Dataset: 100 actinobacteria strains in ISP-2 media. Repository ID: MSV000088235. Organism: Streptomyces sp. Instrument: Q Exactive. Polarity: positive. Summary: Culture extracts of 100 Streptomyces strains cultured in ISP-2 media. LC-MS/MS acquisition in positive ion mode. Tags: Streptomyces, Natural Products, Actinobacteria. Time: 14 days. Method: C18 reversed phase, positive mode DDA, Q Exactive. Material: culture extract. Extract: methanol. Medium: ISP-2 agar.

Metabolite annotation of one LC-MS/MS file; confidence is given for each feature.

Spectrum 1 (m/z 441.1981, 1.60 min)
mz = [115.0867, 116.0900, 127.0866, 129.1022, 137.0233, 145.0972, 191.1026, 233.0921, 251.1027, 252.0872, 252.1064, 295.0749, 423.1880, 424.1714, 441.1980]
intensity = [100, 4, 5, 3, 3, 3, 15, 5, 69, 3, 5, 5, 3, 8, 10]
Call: Ion C19H29N4O8+, likely [M+H]+ of C19H28N4O8; structure open.
Ranked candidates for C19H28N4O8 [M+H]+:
CC(=O)N(O)CCCC(NC(=O)C(CCCN)NC(=O)c1cccc(O)c1O)C(=O)O (in silico) 12%
other 88%

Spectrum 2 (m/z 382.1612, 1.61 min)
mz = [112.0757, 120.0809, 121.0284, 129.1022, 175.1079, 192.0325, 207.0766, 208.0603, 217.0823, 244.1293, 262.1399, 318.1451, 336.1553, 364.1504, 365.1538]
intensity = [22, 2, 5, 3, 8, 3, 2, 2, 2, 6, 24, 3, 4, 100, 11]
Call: Ion C17H24N3O7+, likely [M+H]+ of C17H23N3O7; structure open.

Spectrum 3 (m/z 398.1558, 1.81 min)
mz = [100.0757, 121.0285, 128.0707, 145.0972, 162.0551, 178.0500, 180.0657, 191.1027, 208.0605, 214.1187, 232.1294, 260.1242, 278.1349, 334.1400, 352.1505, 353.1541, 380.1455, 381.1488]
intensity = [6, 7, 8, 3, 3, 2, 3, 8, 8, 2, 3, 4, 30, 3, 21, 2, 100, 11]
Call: Ion C17H24N3O8+, likely [M+H]+ of C17H23N3O8; structure open.

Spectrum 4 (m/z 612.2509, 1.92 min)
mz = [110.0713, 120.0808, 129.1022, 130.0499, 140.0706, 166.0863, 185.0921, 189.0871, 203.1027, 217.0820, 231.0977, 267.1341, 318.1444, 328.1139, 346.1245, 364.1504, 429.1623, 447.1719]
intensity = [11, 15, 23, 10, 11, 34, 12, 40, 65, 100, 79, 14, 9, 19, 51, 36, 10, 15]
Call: Ion C26H38N5O12+, likely [M+H]+ of C26H37N5O12; structure open.
Ranked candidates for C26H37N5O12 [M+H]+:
CC(O)C(N)C(=O)NC(CCC(=O)O)C(=O)NC(CC(=O)O)C(=O)NC(C(=O)NC(Cc1ccccc1)C(=O)O)C(C)O (in silico) 12%
other 88%

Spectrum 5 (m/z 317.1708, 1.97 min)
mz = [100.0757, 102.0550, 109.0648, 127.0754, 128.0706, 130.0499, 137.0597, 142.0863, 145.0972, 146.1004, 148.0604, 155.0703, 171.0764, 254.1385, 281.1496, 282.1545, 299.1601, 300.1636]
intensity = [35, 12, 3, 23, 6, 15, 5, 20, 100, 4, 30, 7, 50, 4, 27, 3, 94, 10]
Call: Ion C14H25N2O6+, likely [M+H]+ of C14H24N2O6; structure open.

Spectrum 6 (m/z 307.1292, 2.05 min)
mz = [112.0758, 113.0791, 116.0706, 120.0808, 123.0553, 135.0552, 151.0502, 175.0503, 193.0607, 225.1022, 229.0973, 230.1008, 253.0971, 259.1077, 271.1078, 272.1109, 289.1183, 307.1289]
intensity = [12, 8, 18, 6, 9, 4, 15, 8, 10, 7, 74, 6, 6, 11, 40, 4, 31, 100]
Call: Best ion formula, uncertain: C15H19N2O5+.

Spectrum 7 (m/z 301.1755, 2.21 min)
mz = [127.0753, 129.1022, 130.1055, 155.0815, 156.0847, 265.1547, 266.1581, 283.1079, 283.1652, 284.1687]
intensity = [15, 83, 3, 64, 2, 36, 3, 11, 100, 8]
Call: Ion C14H25N2O5+, likely [M+H]+ of C14H24N2O5; structure open. Class: Carboxylic acids and derivatives.

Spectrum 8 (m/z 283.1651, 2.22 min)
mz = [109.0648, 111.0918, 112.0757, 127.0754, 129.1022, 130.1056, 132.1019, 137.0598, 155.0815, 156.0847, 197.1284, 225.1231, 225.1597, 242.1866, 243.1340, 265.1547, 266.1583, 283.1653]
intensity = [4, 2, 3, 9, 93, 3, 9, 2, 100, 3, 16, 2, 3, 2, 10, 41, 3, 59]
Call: The ion is C14H23N2O4+. Class: Carboxylic acids and derivatives.

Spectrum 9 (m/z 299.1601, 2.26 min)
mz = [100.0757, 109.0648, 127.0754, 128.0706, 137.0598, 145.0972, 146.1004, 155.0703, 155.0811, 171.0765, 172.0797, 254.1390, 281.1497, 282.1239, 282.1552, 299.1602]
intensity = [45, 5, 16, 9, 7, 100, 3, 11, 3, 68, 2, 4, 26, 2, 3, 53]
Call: Ion C14H23N2O5+, likely [M+H]+ of C14H22N2O5; structure open.

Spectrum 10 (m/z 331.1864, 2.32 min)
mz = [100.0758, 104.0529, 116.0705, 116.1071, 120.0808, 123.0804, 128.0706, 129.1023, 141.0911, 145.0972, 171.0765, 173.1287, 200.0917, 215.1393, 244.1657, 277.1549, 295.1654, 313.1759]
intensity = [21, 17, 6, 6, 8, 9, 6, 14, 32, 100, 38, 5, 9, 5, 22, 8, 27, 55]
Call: Ion C15H27N2O6+, likely [M+H]+ of C15H26N2O6; structure open. Class: Carboxylic acids and derivatives.

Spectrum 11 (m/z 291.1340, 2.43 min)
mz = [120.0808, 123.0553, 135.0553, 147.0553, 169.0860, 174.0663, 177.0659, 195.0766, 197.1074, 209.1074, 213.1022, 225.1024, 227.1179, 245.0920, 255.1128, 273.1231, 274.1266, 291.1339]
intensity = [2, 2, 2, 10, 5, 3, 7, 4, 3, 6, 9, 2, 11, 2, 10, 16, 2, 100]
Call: Best ion formula, uncertain: C15H19N2O4+.

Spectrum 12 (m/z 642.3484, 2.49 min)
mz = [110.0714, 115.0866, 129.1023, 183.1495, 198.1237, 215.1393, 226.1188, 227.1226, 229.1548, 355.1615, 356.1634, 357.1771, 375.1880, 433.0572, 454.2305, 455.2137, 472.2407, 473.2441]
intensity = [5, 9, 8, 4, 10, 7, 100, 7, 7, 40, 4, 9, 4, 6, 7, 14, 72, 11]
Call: Ion C28H48N7O10+, likely [M+H]+ of C28H47N7O10; structure open.
Ranked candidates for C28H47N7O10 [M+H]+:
CCC(C)C(NC(=O)CN)C(=O)N1CCCC1C(=O)NC(CCC(N)=O)C(=O)NC(CCC(=O)O)C(=O)NC(C(=O)O)C(C)C (in silico) 10%
other 90%

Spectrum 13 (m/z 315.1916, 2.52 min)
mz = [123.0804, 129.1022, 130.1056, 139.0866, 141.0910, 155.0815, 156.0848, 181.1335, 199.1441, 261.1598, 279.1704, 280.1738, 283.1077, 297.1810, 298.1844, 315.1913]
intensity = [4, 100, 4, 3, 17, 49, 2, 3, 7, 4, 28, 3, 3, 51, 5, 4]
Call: Ion C15H27N2O5+, likely [M+H]+ of C15H26N2O5; structure open. Class: Carboxylic acids and derivatives.
Ranked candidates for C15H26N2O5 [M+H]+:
CC(C)C=CC(O)C(O)C(O)C(=O)NC1CCCCNC1=O 11%
other 89%

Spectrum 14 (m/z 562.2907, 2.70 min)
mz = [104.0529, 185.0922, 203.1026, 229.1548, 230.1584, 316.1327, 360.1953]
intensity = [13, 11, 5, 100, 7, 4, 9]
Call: Ion C24H44N5O8S+, likely [M+H]+ of C24H43N5O8S; structure open.

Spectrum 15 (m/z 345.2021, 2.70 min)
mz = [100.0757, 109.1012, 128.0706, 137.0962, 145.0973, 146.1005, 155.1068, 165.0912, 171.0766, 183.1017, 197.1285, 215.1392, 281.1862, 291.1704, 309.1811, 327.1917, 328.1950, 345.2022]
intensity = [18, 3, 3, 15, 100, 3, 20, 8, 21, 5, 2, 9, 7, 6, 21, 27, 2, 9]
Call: Ion C16H29N2O6+, likely [M+H]+ of C16H28N2O6; structure open.

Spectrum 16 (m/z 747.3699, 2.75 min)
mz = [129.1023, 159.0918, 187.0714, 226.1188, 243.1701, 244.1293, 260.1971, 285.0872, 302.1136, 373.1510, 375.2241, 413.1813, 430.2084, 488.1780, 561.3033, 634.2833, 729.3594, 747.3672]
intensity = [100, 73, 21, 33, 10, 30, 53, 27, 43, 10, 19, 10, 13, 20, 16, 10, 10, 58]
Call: Ion C34H51N8O11+, likely [M+H]+ of C34H50N8O11; structure open.

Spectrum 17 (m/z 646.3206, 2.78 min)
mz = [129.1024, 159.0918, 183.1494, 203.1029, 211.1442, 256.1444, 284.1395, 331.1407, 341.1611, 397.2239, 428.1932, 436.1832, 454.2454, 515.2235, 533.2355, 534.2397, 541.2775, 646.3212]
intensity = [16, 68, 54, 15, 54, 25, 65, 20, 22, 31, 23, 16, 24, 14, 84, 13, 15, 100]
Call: Ion C30H44N7O9+, likely [M+H]+ of C30H43N7O9; structure open.

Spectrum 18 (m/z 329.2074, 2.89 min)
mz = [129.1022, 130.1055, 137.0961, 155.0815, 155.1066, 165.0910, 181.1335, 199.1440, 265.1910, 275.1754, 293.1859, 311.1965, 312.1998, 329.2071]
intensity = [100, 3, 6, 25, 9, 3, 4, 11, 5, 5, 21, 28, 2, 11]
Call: The ion is C16H29N2O5+. Class: Carboxylic acids and derivatives.

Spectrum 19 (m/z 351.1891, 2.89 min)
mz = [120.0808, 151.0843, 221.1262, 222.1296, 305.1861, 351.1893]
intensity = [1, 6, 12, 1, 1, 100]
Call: The ion is C16H28N2NaO5+.

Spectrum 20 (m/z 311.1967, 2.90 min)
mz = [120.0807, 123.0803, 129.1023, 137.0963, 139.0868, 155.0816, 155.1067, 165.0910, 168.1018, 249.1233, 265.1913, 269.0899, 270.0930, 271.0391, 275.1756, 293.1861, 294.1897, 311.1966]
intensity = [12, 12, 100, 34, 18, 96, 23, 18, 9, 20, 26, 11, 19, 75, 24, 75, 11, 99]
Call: The ion is C16H27N2O4+.

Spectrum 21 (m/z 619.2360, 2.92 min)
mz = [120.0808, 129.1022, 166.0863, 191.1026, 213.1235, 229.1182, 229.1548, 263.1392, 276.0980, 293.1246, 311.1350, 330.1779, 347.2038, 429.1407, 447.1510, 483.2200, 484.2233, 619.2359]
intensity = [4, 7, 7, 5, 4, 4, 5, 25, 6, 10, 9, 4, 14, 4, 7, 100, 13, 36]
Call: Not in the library, but it fragments like Mirubactin (N=C(N)NCCCC(NC(=O)c1cccc(O)c1O)C(=O)NC(CCCN(C=O)OC(=O)c1cccc(O)c1O)C(=O)O) offset by +14.0157 = +CH2. Formula C27H34N6O11, [M+H]+. The scaffold is a hypothesis.

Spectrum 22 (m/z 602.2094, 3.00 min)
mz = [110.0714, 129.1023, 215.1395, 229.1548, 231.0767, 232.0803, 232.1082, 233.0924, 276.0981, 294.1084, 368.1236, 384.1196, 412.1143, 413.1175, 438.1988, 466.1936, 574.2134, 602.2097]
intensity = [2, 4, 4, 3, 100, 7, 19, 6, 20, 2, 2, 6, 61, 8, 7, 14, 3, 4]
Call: The ion is C27H32N5O11+. Another ion of the same compound would help confirm this.

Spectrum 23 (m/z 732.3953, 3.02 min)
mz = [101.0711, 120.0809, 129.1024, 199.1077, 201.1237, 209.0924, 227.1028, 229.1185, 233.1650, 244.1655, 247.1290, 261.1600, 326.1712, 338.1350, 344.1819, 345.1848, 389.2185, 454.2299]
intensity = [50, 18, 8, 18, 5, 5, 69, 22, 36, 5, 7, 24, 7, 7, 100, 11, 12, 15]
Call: Ion C35H54N7O10+, likely [M+H]+ of C35H53N7O10; structure open.

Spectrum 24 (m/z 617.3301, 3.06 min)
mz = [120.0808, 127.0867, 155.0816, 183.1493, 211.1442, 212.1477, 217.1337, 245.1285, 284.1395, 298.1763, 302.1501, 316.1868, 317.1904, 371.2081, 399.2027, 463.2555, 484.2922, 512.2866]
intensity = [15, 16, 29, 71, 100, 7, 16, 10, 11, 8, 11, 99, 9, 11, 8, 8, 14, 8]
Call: Ion C30H45N6O8+, likely [M+H]+ of C30H44N6O8; structure open.
Ranked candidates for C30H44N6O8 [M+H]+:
CC(C)CC(NC(=O)C1CCCN1C(=O)C(Cc1ccccc1)NC(=O)C1CCCN1C(=O)CN)C(=O)NC(CO)C(=O)O (in silico) 8%
CCC(C)C(NC(=O)C1CCCN1C(=O)C(Cc1ccccc1)NC(=O)C1CCCN1C(=O)CN)C(=O)NC(CO)C(=O)O (in silico) 8%
other 84%

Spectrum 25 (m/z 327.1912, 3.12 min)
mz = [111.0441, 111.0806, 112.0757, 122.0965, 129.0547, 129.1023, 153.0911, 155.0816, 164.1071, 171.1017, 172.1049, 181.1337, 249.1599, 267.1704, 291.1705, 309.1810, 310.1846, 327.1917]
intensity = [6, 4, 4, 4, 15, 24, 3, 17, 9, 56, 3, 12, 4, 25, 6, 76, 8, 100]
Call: Best ion formula, uncertain: C16H27N2O5+.
Ranked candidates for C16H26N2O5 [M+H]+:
CC(C)C=CC(O)C(O)C1OC1C(=O)NC1CCCCNC1=O 15%
other 85%

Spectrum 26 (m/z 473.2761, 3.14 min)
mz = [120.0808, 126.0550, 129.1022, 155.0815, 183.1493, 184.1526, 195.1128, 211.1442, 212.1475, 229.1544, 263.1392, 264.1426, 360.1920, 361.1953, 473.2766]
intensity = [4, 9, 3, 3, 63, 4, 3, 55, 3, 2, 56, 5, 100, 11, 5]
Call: Ion C25H37N4O5+, likely [M+H]+ of C25H36N4O5; structure open. Class: Polypeptides.
Ranked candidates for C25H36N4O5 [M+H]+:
CCC(C)C(N)C(=O)N1CCCC1C(=O)N1CCCC1C(=O)NC(Cc1ccccc1)C(=O)O (in silico) 6%
CC(C)CC(N)C(=O)N1CCCC1C(=O)N1CCCC1C(=O)NC(Cc1ccccc1)C(=O)O (in silico) 5%
other 89%

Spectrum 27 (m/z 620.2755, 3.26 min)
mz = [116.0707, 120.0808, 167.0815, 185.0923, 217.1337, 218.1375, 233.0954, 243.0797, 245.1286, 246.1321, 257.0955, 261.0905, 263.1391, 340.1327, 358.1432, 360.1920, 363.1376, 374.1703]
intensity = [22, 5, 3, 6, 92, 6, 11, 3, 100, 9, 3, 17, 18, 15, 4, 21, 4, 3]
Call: Ion C29H42N5O8S+, likely [M+H]+ of C29H41N5O8S; structure open. Class: Polypeptides.
Ranked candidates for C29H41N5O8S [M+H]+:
CSCCC(NC(=O)C(N)CCC(=O)O)C(=O)N1CCCC1C(=O)NC(Cc1ccccc1)C(=O)N1CCCC1C(=O)O (in silico) 23%
other 77%

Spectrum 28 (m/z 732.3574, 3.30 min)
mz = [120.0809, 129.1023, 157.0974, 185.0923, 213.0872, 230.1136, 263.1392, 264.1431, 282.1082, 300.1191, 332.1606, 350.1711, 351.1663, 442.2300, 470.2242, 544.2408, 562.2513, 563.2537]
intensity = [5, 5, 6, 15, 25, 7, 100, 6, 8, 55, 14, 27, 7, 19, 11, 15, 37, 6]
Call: Ion C34H50N7O11+, likely [M+H]+ of C34H49N7O11; structure open.

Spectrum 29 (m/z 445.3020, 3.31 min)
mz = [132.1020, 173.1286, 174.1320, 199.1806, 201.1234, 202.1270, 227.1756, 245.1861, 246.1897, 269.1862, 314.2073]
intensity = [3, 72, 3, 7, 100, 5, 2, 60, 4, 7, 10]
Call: Ion C21H41N4O6+, likely [M+H]+ of C21H40N4O6; structure open.
